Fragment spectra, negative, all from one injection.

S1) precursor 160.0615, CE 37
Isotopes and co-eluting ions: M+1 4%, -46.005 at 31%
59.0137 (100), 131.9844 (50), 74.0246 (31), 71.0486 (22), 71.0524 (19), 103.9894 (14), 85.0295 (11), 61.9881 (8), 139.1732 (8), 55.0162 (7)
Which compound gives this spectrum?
Composition C6H10NO4-; not identified further. Estimated probability 0.99. RT 25.5 min.
Fragment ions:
- 85.0295 = C4H5O2- (loss of C2H5NO2)
- 74.0246 = C2H4NO2- (loss of C4H6O2)
- 59.0137 = C2H3O2-

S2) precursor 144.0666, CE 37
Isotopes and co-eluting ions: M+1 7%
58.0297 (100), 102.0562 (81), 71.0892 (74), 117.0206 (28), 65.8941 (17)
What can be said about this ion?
Likely formula C6H11NO3 ([M-H]-, ion C6H10NO3-). Class: Carboxylic acids and derivatives. Estimated probability 0.99. RT 25.7 min.
Chance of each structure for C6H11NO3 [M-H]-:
- 4-acetamidobutanoate, CC(=O)NCCCC(=O)O, p=19%
- 3-acetamidobutanoic acid, CC(=O)NC(C)CC(=O)O, p=9%
- 2-acetamidobutanoic acid, CCC(NC(C)=O)C(=O)O, p=3%
- none of these, p=69%
Fragment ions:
- 102.0562 = C4H8NO2- (loss of C2H2O)
- 58.0297 = C2H4NO- (loss of C4H6O2)

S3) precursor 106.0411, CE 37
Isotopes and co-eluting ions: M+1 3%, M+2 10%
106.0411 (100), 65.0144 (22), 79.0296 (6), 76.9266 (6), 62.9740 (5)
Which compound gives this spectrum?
Likely formula C5H5N3 ([M-H]-, ion C5H4N3-). Estimated probability 0.94. RT 25.7 min.
Chance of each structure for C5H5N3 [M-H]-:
- 2-ethanimidoylpropanedinitrile, CC(=N)C(C#N)C#N, p=13%
- 5H-imidazo[1,2-b]pyrazole, c1cn2[nH]ccc2n1, p=11%
- 5-methyl-1H-pyrazole-3-carbonitrile, Cc1cc(C#N)n[nH]1, p=3%
- none of these, p=73%
Fragment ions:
- 106.0411 = C5H4N3- (precursor)
- 79.0296 = C4H3N2- (loss of HCN)
- 65.0144 = C3HN2- (loss of C2H3N)

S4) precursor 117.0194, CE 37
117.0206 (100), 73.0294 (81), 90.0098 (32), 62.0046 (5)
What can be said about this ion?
Likely formula C4H6O4 ([M-H]-, ion C4H5O4-). Estimated probability 0.97. RT 25.7 min.
Chance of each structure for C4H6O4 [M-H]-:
- Succinic acid, O=C(O)CCC(=O)O, p=34%
- 2-(2-hydroxyoxiran-2-yl)acetic acid, O=C(O)CC1(O)CO1, p=10%
- CC(O)C(=O)C(=O)O, p=5%
- none of these, p=51%
Fragment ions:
- 117.0206 = C4H5O4- (precursor)
- 73.0294 = C3H5O2- (loss of CO2)

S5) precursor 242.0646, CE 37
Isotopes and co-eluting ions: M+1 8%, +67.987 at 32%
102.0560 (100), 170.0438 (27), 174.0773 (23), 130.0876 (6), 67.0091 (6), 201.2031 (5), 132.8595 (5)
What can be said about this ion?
Likely formula C7H13NO4 ([M-H+HCOONa]-, ion C8H13NNaO6-). Class: Carboxylic acids and derivatives. Another ion of the same compound would help confirm this. Estimated probability 0.92. RT 25.8 min.
Fragment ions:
- 174.0773 = C7H12NO4- (loss of CHNaO2)
- 170.0438 = C5H9NNaO4- (loss of C3H4O2)
- 130.0876 = C6H12NO2-
- 102.0560 = C4H8NO2-

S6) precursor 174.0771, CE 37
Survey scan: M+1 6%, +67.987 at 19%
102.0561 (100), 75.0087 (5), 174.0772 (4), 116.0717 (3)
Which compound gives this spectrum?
Likely formula C7H13NO4 ([M-H]-, ion C7H12NO4-). Class: Carboxylic acids and derivatives. Estimated probability 0.98. RT 25.8 min.
Fragment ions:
- 174.0772 = C7H12NO4- (precursor)
- 102.0561 = C4H8NO2- (loss of C3H4O2)
- 75.0087 = C2H3O3- (loss of C5H9NO)

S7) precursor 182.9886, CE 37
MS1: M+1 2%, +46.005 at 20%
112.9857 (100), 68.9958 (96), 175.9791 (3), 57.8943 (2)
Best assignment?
Composition C3HF6O2-; not identified further. Estimated probability 0.99. RT 25.9 min.
Fragment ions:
- 112.9857 = C2F3O2- (loss of CHF3)
- 68.9958 = CF3-

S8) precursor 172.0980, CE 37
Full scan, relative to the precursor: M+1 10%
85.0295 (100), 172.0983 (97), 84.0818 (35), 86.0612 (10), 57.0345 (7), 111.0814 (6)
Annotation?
Likely formula C8H15NO3 ([M-H]-, ion C8H14NO3-). Estimated probability 0.99. RT 25.9 min.
Chance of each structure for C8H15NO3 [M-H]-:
- CC(C)(C(=O)O)N1CCOCC1, p=33%
- none of these, p=67%
Fragment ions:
- 172.0983 = C8H14NO3- (precursor)
- 111.0814 = C7H11O- (loss of CH3NO2)
- 86.0612 = C4H8NO- (loss of C4H6O2)
- 85.0295 = C4H5O2- (loss of C4H9NO)
- 84.0818 = C5H10N- (loss of C3H4O3)
- 57.0345 = C3H5O-

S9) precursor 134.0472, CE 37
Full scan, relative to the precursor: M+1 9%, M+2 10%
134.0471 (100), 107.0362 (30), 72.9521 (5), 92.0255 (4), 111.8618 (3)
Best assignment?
Composition C5H4N5-; not identified further. Estimated probability 1.00. RT 25.9 min.
Fragment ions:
- 134.0471 = C5H4N5- (precursor)
- 107.0362 = C4H3N4- (loss of HCN)
- 92.0255 = C4H2N3- (loss of CH2N2)

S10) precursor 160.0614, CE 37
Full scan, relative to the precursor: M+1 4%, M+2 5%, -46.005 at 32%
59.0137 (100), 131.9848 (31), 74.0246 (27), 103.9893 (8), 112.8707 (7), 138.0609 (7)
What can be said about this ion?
Composition C6H10NO4-; not identified further. Estimated probability 0.99. RT 26.0 min.
Fragment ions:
- 74.0246 = C2H4NO2- (loss of C4H6O2)
- 59.0137 = C2H3O2-

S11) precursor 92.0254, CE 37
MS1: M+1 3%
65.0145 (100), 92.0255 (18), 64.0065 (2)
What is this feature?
Likely formula C4H3N3 ([M-H]-, ion C4H2N3-). Class: Organonitrogen compounds. Estimated probability 0.99. RT 26.1 min.
Chance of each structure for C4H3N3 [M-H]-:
- 2-(aminomethylidene)propanedinitrile, N#CC(C#N)=CN, p=29%
- 2-aminobut-2-enedinitrile, N#CC=C(N)C#N, p=5%
- 1H-pyrazole-4-carbonitrile, N#Cc1cn[nH]c1, p=4%
- none of these, p=62%
Fragment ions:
- 92.0255 = C4H2N3- (precursor)
- 65.0145 = C3HN2- (loss of HCN)

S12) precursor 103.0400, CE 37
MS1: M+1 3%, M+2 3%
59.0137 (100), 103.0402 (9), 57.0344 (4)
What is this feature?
Composition C4H7O3-; not identified further. Estimated probability 1.00. RT 26.2 min.
Fragment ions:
- 103.0402 = C4H7O3- (precursor)
- 59.0137 = C2H3O2- (loss of C2H4O)
- 57.0344 = C3H5O- (loss of CH2O2)

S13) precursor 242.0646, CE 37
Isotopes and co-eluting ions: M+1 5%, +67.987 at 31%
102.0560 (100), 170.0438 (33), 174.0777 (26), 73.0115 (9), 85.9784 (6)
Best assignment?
Likely formula C7H13NO4 ([M-H+HCOONa]-, ion C8H13NNaO6-). Class: Carboxylic acids and derivatives. Another ion of the same compound would help confirm this. Estimated probability 0.92. RT 26.2 min.
Fragment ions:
- 174.0777 = C7H12NO4- (loss of CHNaO2)
- 170.0438 = C5H9NNaO4- (loss of C3H4O2)
- 102.0560 = C4H8NO2-

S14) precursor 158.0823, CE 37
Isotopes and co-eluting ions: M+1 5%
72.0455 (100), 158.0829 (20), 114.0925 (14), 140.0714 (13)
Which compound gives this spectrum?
Likely formula C7H13NO3 ([M-H]-, ion C7H12NO3-). Estimated probability 0.93. RT 26.2 min.
Fragment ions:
- 158.0829 = C7H12NO3- (precursor)
- 140.0714 = C7H10NO2- (loss of H2O)
- 114.0925 = C6H12NO- (loss of CO2)
- 72.0455 = C3H6NO- (loss of C4H6O2)

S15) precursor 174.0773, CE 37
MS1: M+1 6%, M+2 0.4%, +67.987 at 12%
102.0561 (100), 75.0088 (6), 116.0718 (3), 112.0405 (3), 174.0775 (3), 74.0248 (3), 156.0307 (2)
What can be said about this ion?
Composition C7H12NO4-; not identified further. Class: Carboxylic acids and derivatives. Estimated probability 1.00. RT 26.2 min.
Fragment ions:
- 174.0775 = C7H12NO4- (precursor)
- 102.0561 = C4H8NO2- (loss of C3H4O2)
- 75.0088 = C2H3O3- (loss of C5H9NO)

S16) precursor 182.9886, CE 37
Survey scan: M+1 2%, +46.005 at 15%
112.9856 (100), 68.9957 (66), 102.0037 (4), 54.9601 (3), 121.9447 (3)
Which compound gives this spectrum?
Composition C3HF6O2-; not identified further. Estimated probability 0.92. RT 26.3 min.
Fragment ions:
- 112.9856 = C2F3O2- (loss of CHF3)
- 68.9957 = CF3-

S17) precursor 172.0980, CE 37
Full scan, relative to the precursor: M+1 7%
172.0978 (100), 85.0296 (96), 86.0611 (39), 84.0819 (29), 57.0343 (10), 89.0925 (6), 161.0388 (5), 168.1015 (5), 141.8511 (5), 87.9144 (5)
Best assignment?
Composition C8H14NO3-; not identified further. Estimated probability 1.00. RT 26.3 min.
Fragment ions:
- 172.0978 = C8H14NO3- (precursor)
- 86.0611 = C4H8NO- (loss of C4H6O2)
- 85.0296 = C4H5O2- (loss of C4H9NO)
- 84.0819 = C5H10N- (loss of C3H4O3)
- 57.0343 = C3H5O-

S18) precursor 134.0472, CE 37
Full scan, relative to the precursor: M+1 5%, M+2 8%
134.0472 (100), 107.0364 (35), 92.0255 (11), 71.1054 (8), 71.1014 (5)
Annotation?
Composition C5H4N5-; not identified further. Estimated probability 1.00. RT 26.3 min.
Fragment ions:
- 134.0472 = C5H4N5- (precursor)
- 107.0364 = C4H3N4- (loss of HCN)
- 92.0255 = C4H2N3- (loss of CH2N2)

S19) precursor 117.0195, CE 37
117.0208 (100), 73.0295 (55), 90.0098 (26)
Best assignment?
Composition C4H5O4-; not identified further. Estimated probability 1.00. RT 26.4 min.
Fragment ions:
- 73.0295 = C3H5O2- (loss of CO2)

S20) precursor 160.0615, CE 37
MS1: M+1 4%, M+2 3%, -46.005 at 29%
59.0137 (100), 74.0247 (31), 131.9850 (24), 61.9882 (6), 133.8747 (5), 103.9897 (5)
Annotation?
Composition C6H10NO4-; not identified further. Estimated probability 0.99. RT 26.4 min.
Fragment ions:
- 74.0247 = C2H4NO2- (loss of C4H6O2)
- 59.0137 = C2H3O2-

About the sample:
Organism or sample type: Mus musculus
Instrument: Thermo Q Exactive Plus Orbitrap
Genotype: GLS2 knockout
Material: primary hepatocytes
Time: 60 min after glutamine
Treatment: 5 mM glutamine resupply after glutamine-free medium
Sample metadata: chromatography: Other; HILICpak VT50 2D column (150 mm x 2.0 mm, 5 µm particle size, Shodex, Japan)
Dataset: GLS2KO vs WT mouse hepatocytes
